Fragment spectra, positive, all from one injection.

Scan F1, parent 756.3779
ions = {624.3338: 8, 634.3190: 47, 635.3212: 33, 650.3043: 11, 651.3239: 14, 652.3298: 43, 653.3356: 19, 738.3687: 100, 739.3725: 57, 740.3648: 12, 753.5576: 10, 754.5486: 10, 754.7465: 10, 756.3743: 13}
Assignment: Level 4: C42H50FN5O7 | [M+H]+. Eluted at 333 s.
Annotated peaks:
  635.3212 C38H43N4O5+ loss of C4H8FNO2
  651.3239 C40H44FN2O5+ loss of C2H7N3O2
  738.3687 C42H49FN5O6+ loss of H2O
  739.3725 C42H50FN5O6+•
  756.3743 precursor

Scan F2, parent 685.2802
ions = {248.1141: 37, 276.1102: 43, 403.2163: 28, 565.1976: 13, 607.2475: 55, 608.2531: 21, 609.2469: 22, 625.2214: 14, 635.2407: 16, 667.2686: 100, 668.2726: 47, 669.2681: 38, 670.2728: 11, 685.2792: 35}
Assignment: Formula only (level 4): C34H39F3N6O4S, [M+H]+. Eluted at 398 s.
Annotated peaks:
  248.1141 C11H14N5O2+
  625.2214 C31H32F3N6O3S+ loss of C3H8O
  635.2407 C33H34F3N6O2S+ loss of CH6O2
  667.2686 C34H38F3N6O3S+ loss of H2O
  685.2792 precursor

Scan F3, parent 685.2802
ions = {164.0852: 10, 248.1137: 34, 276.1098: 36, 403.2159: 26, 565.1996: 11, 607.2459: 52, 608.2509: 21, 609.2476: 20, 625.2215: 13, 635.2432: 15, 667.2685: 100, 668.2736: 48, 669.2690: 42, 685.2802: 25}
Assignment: Best formula C34H39F3N6O4S as [M+H]+; not identified further. Eluted at 401 s.
Annotated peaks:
  164.0852 C5H14N3OS+
  248.1137 C11H14N5O2+
  625.2215 C31H32F3N6O3S+ loss of C3H8O
  635.2432 C33H34F3N6O2S+ loss of CH6O2
  667.2685 C34H38F3N6O3S+ loss of H2O
  685.2802 precursor

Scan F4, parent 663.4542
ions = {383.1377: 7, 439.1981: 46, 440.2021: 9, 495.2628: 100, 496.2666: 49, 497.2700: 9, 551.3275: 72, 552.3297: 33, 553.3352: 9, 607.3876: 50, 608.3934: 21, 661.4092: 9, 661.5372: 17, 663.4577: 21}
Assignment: [M+H]+, C42H63O4P, CC(C)(C)c1ccc(OP(=O)(Oc2ccc(C(C)(C)C)cc2C(C)(C)C)Oc2ccc(C(C)(C)C)cc2C(C)(C)C)c(C(C)(C)C)c1, Tris(2,4-di-tert-butylphenyl)phosphate [level 2]. Class: Organic acids and derivatives / Organic phosphoric acids and derivatives. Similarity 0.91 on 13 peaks. Eluted at 480 s.
Annotated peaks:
  551.3275 C34H48O4P+ loss of C8H16
  663.4577 precursor

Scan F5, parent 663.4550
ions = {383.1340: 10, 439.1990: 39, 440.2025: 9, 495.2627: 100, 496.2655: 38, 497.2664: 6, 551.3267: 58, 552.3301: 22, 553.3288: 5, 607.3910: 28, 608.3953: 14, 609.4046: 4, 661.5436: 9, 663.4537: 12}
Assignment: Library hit: Tris(2,4-di-tert-butylphenyl)phosphate; C42H63O4P; [M+H]+; CC(C)(C)c1ccc(OP(=O)(Oc2ccc(C(C)(C)C)cc2C(C)(C)C)Oc2ccc(C(C)(C)C)cc2C(C)(C)C)c(C(C)(C)C)c1. (Organic acids and derivatives / Organic phosphoric acids and derivatives). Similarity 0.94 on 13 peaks. Eluted at 485 s.
Annotated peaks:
  551.3267 C34H48O4P+ loss of C8H16
  607.3910 C38H56O4P+ loss of C4H8
  663.4537 precursor

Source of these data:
Sample origin: Moorena bouillonii
Acquired on: impact HD
Study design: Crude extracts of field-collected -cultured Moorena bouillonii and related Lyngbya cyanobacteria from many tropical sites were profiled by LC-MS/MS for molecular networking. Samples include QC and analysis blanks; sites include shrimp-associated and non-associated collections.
Latitude and longitude as deposited: 15.16 N, 145.76 E
Setting: Saipan
Extract: dichloromethane-methanol (2:1)
Material: cyanobacterial biomass
Shrimp association: shrimp
Study: Moorena bouillonii extracts
Accession: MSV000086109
